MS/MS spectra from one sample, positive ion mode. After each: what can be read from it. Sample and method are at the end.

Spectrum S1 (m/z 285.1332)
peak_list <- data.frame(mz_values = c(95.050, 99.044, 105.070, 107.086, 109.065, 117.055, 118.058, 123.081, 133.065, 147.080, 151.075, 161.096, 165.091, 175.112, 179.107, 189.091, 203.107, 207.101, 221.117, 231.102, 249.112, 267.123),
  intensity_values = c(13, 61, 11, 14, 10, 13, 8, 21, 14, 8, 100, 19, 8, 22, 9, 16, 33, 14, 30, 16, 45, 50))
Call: The ion is C14H21O6+. Elutes at 3.4 min.
Peak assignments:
  267.123 C14H19O5+ loss of H2O
  249.112 C14H17O4+ loss of 2 H2O
  231.102 C14H15O3+ loss of 3 H2O
  221.117 C13H17O3+ loss of CH2O2 + H2O
  207.101 C12H15O3+ loss of C2H6O3
  203.107 C13H15O2+ loss of CH6O4
  189.091 C12H13O2+ loss of C2H8O4
  179.107 C11H15O2+ loss of C3H6O4
  175.112 C12H15O+ loss of C2H6O5
  165.091 C10H13O2+ loss of C4H8O4
  161.096 C11H13O+ loss of C3H8O5
  151.075 C9H11O2+ loss of C5H10O4
  147.080 C10H11O+ loss of C4H10O5
  133.065 C9H9O+ loss of C5H12O5
  117.055 C5H9O3+ loss of C9H12O3
  109.065 C7H9O+ loss of C7H12O5
  107.086 C8H11+ loss of C6H10O6
  105.070 C8H9+ loss of C6H12O6
  99.044 C5H7O2+ loss of C9H14O4
  95.050 C6H7O+ loss of C8H14O5

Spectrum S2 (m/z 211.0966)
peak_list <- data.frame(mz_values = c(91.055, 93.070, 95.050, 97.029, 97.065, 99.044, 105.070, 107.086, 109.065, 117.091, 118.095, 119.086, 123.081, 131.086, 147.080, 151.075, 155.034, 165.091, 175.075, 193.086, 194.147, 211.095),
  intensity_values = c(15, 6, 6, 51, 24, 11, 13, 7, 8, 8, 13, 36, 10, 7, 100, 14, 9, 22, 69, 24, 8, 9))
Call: Likely formula C11H14O4 ([M+H]+, ion C11H15O4+). Elutes at 3.4 min.
Peak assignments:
  211.095 C11H15O4+ precursor
  193.086 C11H13O3+ loss of H2O
  175.075 C11H11O2+ loss of 2 H2O
  165.091 C10H13O2+ loss of CH2O2
  155.034 C7H7O4+ loss of C4H8
  151.075 C9H11O2+ loss of C2H4O2
  147.080 C10H11O+ loss of CH2O2 + H2O
  131.086 C10H11+ loss of CH4O4
  119.086 C9H11+ loss of C2H4O4
  109.065 C7H9O+ loss of C4H6O3
  107.086 C8H11+ loss of C3H4O4
  105.070 C8H9+ loss of C3H6O4
  99.044 C5H7O2+ loss of C6H8O2
  97.065 C6H9O+ loss of C5H6O3
  97.029 C5H5O2+ loss of C6H10O2
  95.050 C6H7O+ loss of C5H8O3
  93.070 C7H9+ loss of C4H6O4
  91.055 C7H7+ loss of C4H8O4

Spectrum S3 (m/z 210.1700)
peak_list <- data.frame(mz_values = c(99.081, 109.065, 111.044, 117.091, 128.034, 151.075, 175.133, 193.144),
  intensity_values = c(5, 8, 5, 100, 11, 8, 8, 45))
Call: Likely formula C9H20O4 ([M+NH4]+, ion C9H24NO4+). Elutes at 3.4 min.
Peak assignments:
  193.144 C9H21O4+ loss of NH3
  175.133 C9H19O3+ loss of H2O + NH3
  117.091 C6H13O2+ loss of C3H11NO2
  109.065 C7H9O+ loss of C2H15NO3
  99.081 C6H11O+ loss of C3H13NO3
Ranked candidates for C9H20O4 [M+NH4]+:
  1-[2-(2-hydroxypropoxy)propoxy]propan-2-ol, CC(O)COCC(C)OCC(C)O (0.12)
  3-[3-(3-hydroxypropoxy)propoxy]propan-1-ol, OCCCOCCCOCCCO (0.08)
  something else (0.80)

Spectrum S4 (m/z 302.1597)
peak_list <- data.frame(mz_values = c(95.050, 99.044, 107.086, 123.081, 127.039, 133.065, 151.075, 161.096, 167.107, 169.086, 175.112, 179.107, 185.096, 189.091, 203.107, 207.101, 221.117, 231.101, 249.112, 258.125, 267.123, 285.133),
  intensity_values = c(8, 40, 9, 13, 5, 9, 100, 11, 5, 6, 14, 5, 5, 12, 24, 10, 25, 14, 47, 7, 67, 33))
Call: Likely formula C14H20O6 ([M+NH4]+, ion C14H24NO6+). Elutes at 3.4 min.
Peak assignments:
  285.133 C14H21O6+ loss of NH3
  267.123 C14H19O5+ loss of H2O + NH3
  249.112 C14H17O4+ loss of 2 H2O + NH3
  231.101 C14H15O3+ loss of H9NO3
  221.117 C13H17O3+ loss of CH7NO3
  207.101 C12H15O3+ loss of C2H9NO3
  203.107 C13H15O2+ loss of CH9NO4
  189.091 C12H13O2+ loss of C2H11NO4
  185.096 C13H13O+ loss of CH11NO5
  179.107 C11H15O2+ loss of C3H9NO4
  175.112 C12H15O+ loss of C2H9NO5
  169.086 C9H13O3+ loss of C5H11NO3
  167.107 C10H15O2+ loss of C4H9NO4
  161.096 C11H13O+ loss of C3H11NO5
  151.075 C9H11O2+ loss of C5H13NO4
  133.065 C9H9O+ loss of C5H15NO5
  127.039 C6H7O3+ loss of C8H17NO3
  107.086 C8H11+ loss of C6H13NO6
  99.044 C5H7O2+
  95.050 C6H7O+

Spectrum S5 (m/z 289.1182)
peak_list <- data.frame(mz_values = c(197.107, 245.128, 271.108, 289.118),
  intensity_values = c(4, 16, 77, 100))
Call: The ion is C15H17N2O4+. Elutes at 3.4 min.
Peak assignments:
  289.118 C15H17N2O4+ precursor
  271.108 C15H15N2O3+ loss of H2O
  245.128 C14H17N2O2+ loss of CO2
  197.107 C13H13N2+ loss of C2H4O4

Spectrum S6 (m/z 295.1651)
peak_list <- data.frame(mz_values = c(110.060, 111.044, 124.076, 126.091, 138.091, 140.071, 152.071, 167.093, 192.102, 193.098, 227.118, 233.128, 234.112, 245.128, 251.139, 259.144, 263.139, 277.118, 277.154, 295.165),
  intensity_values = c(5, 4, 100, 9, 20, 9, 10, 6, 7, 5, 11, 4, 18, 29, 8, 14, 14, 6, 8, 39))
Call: Best ion formula, uncertain: C15H23N2O4+. Elutes at 3.4 min.
Peak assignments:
  295.165 C15H23N2O4+ precursor
  277.154 C15H21N2O3+ loss of H2O
  263.139 C14H19N2O3+ loss of CH4O
  259.144 C15H19N2O2+ loss of 2 H2O
  251.139 C13H19N2O3+ loss of C2H4O
  245.128 C14H17N2O2+ loss of CH6O2
  234.112 C13H16NO3+ loss of C2H7NO
  233.128 C13H17N2O2+ loss of C2H6O2
  227.118 C14H15N2O+ loss of CH8O3
  193.098 C10H13N2O2+ loss of C5H10O2
  192.102 C11H14NO2+ loss of C4H9NO2
  152.071 C8H10NO2+ loss of C7H13NO2
  140.071 C7H10NO2+ loss of C8H13NO2
  138.091 C8H12NO+ loss of C7H11NO3
  126.091 C7H12NO+ loss of C8H11NO3
  124.076 C7H10NO+ loss of C8H13NO3
  111.044 C6H7O2+ loss of C9H16N2O2
  110.060 C6H8NO+ loss of C9H15NO3

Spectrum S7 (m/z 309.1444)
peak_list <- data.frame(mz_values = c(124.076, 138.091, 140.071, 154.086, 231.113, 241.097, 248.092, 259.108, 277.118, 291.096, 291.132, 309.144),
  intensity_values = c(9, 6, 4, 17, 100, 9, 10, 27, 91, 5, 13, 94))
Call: The ion is C15H21N2O5+. Elutes at 3.4 min.
Peak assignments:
  309.144 C15H21N2O5+ precursor
  277.118 C14H17N2O4+ loss of CH4O
  259.108 C14H15N2O3+ loss of CH6O2
  248.092 C13H14NO4+ loss of C2H7NO
  241.097 C14H13N2O2+ loss of CH8O3
  231.113 C13H15N2O2+ loss of C2H6O3
  154.086 C8H12NO2+ loss of C7H9NO3
  140.071 C7H10NO2+ loss of C8H11NO3
  138.091 C8H12NO+ loss of C7H9NO4
  124.076 C7H10NO+ loss of C8H11NO4

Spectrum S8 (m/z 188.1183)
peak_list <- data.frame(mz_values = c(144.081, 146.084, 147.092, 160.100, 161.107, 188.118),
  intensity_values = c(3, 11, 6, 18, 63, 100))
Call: The ion is C11H14N3+. Elutes at 3.5 min.
Peak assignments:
  188.118 C11H14N3+ precursor
  161.107 C10H13N2+ loss of HCN
  160.100 C10H12N2+•
  147.092 C9H11N2+ loss of C2H3N
  146.084 C9H10N2+•
  144.081 C10H10N+ loss of CH4N2

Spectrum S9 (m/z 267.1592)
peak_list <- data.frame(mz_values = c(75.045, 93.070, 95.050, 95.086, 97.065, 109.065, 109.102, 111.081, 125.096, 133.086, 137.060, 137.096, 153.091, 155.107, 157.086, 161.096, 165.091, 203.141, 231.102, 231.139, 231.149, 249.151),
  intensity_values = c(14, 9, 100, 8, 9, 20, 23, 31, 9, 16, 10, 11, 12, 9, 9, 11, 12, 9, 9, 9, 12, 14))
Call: Likely formula C15H22O4 ([M+H]+, ion C15H23O4+). Elutes at 3.5 min.
Peak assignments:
  165.091 C10H13O2+ loss of C5H10O2
  161.096 C11H13O+ loss of C4H10O3
  157.086 C8H13O3+ loss of C7H10O
  155.107 C9H15O2+ loss of C6H8O2
  153.091 C9H13O2+ loss of C6H10O2
  137.096 C9H13O+ loss of C6H10O3
  137.060 C8H9O2+ loss of C7H14O2
  125.096 C8H13O+ loss of C7H10O3
  111.081 C7H11O+ loss of C8H12O3
  109.102 C8H13+ loss of C7H10O4
  109.065 C7H9O+ loss of C8H14O3
  97.065 C6H9O+ loss of C9H14O3
  95.086 C7H11+ loss of C8H12O4
  95.050 C6H7O+ loss of C9H16O3
  93.070 C7H9+ loss of C8H14O4
  75.045 C3H7O2+ loss of C12H16O2

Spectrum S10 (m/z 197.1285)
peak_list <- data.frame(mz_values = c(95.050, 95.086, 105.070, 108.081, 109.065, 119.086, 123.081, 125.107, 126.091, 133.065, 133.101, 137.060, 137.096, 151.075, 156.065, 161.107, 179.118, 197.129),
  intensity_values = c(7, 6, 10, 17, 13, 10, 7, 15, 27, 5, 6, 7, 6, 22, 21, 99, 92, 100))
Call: The ion is C10H17N2O2+. Elutes at 3.5 min.
Peak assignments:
  197.129 C10H17N2O2+ precursor
  179.118 C10H15N2O+ loss of H2O
  161.107 C10H13N2+ loss of 2 H2O
  151.075 C9H11O2+ loss of CH6N2
  137.096 C9H13O+ loss of CH4N2O
  137.060 C8H9O2+ loss of C2H8N2
  133.065 C9H9O+ loss of CH8N2O
  126.091 C7H12NO+ loss of C3H5NO
  125.107 C7H13N2+ loss of C3H4O2
  119.086 C9H11+ loss of CH6N2O2
  109.065 C7H9O+ loss of C3H8N2O
  108.081 C7H10N+ loss of C3H7NO2
  105.070 C8H9+ loss of C2H8N2O2
  95.086 C7H11+ loss of C3H6N2O2
  95.050 C6H7O+ loss of C4H10N2O

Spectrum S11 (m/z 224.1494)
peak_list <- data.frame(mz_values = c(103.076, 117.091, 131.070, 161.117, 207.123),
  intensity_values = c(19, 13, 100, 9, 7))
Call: The ion is C9H22NO5+. Elutes at 3.5 min.
Peak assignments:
  207.123 C9H19O5+ loss of NH3
  161.117 C8H17O3+ loss of CH5NO2
  131.070 C6H11O3+ loss of C3H11NO2
  117.091 C6H13O2+ loss of C3H9NO3
  103.076 C5H11O2+ loss of C4H11NO3

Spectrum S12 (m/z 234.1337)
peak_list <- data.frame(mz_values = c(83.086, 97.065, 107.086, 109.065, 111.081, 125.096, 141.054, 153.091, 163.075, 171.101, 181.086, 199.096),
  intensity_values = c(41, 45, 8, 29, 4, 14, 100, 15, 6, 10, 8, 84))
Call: Likely formula C10H16O5 ([M+NH4]+, ion C10H20NO5+). Elutes at 3.5 min.
Peak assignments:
  199.096 C10H15O4+ loss of H2O + NH3
  181.086 C10H13O3+ loss of 2 H2O + NH3
  171.101 C9H15O3+ loss of CH5NO2
  163.075 C10H11O2+ loss of H9NO3
  153.091 C9H13O2+ loss of CH7NO3
  141.054 C7H9O3+ loss of C3H11NO2
  125.096 C8H13O+ loss of C2H7NO4
  111.081 C7H11O+ loss of C3H9NO4
  109.065 C7H9O+ loss of C3H11NO4
  107.086 C8H11+ loss of C2H9NO5
  97.065 C6H9O+ loss of C4H11NO4
  83.086 C6H11+ loss of C4H9NO5

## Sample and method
Study organism: Bacillariophyta
Mass spectrometer: Q Exactive
Preparation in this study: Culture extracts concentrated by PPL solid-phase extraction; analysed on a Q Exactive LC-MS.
Study design: The design appears to include several culture groups (coded 1, 2 and C) with blanks and a pooled QC.
Extract: PPL solid-phase extraction
Project: Non-targeted metabolomics of diatom culture extracts
Accession: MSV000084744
